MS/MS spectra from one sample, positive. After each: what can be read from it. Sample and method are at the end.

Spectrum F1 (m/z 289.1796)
289.1803[21%] "precursor", 271.1695[23%] "C18H23O2+ (H2O lost)", 203.1061[18%] "C13H15O2+ (C5H10O lost)", 191.1068[100%] "C12H15O2+ (C6H10O lost)", 177.0908[20%] "C11H13O2+ (C7H12O lost)",
151.0754[57%] "C9H11O2+ (C9H14O lost)", 145.0638[8%], 90.9773[25%], 89.9207[7%], 81.0705[11%] "C6H9+",
77.9229[7%]
Assignment: The ion is C18H25O3+. Estimated probability 1.00. RT = 5.3 min

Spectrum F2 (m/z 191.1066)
191.1066[100%] "precursor", 177.0850[8%], 176.0832[9%] "C11H12O2+•", 173.0962[12%] "C12H13O+ (H2O lost)", 172.1192[5%],
163.1118[11%] "C11H15O+ (CO lost)", 145.1013[9%] "C11H13+ (CH2O2 lost)", 135.0805[10%] "C9H11O+ (C3H4O lost)", 133.0648[7%] "C9H9O+ (C3H6O lost)", 119.0865[5%] "C9H11+ (C3H4O2 lost)",
111.0444[5%] "C6H7O2+ (C6H8 lost)", 105.0706[6%] "C8H9+ (C4H6O2 lost)", 77.9656[5%]
Assignment: The ion is C12H15O2+. Estimated probability 1.00. RT = 5.3 min

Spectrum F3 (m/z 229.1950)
229.1949[100%] "precursor", 173.1323[11%] "C13H17+ (C4H8 lost)", 159.1165[8%] "C12H15+ (C5H10 lost)", 147.1171[14%] "C11H15+ (C6H10 lost)", 135.1170[13%] "C10H15+ (C7H10 lost)",
133.1016[13%] "C10H13+ (C7H12 lost)", 121.1011[8%] "C9H13+ (C8H12 lost)", 119.0861[9%] "C9H11+ (C8H14 lost)", 107.0863[4%] "C8H11+ (C9H14 lost)", 105.0701[5%] "C8H9+ (C9H16 lost)",
95.0859[11%] "C7H11+ (C10H14 lost)", 93.0704[4%] "C7H9+ (C10H16 lost)", 81.0703[4%] "C6H9+ (C11H16 lost)"
Assignment: The ion is C17H25+. Estimated probability 0.99. RT = 5.3 min

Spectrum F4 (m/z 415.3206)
415.3209[39%] "precursor", 398.3128[16%], 397.3097[100%] "C27H41O2+ (H2O lost)", 379.2982[13%], 289.2169[10%] "C19H29O2+ (C8H14O lost)",
255.2096[14%], 237.1855[11%] "C15H25O2+ (C12H18O lost)", 235.1694[10%] "C15H23O2+ (C12H20O lost)", 213.1640[11%] "C16H21+", 201.1638[10%] "C15H21+",
175.1486[16%] "C13H19+", 173.1324[19%] "C13H17+", 161.1325[30%] "C12H17+", 159.1170[36%] "C12H15+", 149.1324[11%] "C11H17+",
147.1169[27%] "C11H15+", 145.1011[19%] "C11H13+", 135.1169[10%] "C10H15+", 133.1013[16%] "C10H13+", 121.1015[17%] "C9H13+",
119.0857[19%] "C9H11+", 109.1016[16%] "C8H13+", 107.0860[17%] "C8H11+", 105.0704[13%] "C8H9+", 97.1017[15%] "C7H13+",
95.0860[41%] "C7H11+", 93.0703[12%] "C7H9+", 81.0704[21%] "C6H9+"
Assignment: The ion is C27H43O3+. Likely class: Steroids and steroid derivatives. Estimated probability 1.00. RT = 5.5 min

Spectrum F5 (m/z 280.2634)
280.2636[100%] "precursor", 263.2126[6%], 262.2531[14%] "C18H32N+ (H2O lost)", 250.2521[8%] "C17H32N+ (CH2O lost)", 213.0626[7%],
193.0046[6%], 172.0188[7%], 156.1969[7%], 109.1020[10%] "C8H13+ (C10H21NO lost)", 95.0860[17%] "C7H11+ (C11H23NO lost)",
83.0858[9%] "C6H11+ (C12H23NO lost)", 81.0704[9%] "C6H9+ (C12H25NO lost)", 77.9498[6%], 77.9197[6%], 69.0705[8%] "C5H9+",
67.0550[9%] "C5H7+", 56.0503[11%] "C3H6N+", 53.9920[5%]
Assignment: The ion is C18H34NO+. Estimated probability 0.98. RT = 5.5 min

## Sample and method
Species: Rattus norvegicus
Instrument: Q Exactive
Study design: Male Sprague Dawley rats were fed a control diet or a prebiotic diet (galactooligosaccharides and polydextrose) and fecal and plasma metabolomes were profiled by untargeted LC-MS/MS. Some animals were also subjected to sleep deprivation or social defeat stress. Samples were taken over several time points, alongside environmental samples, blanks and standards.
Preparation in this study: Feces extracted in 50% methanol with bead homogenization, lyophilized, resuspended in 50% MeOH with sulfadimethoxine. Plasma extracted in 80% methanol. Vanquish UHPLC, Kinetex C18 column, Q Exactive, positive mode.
Treatment: prebiotic diet (GOS and polydextrose)
Time: time point 4
Strain: Sprague Dawley
Latitude and longitude as deposited: 42.06 N, 87.67 W
Method: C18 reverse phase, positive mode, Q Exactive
Extract: methanol-water methanol-water (1:1)
Material: feces
Sleep: ad libitum
Project: ONR Primary - Stool and Plasma
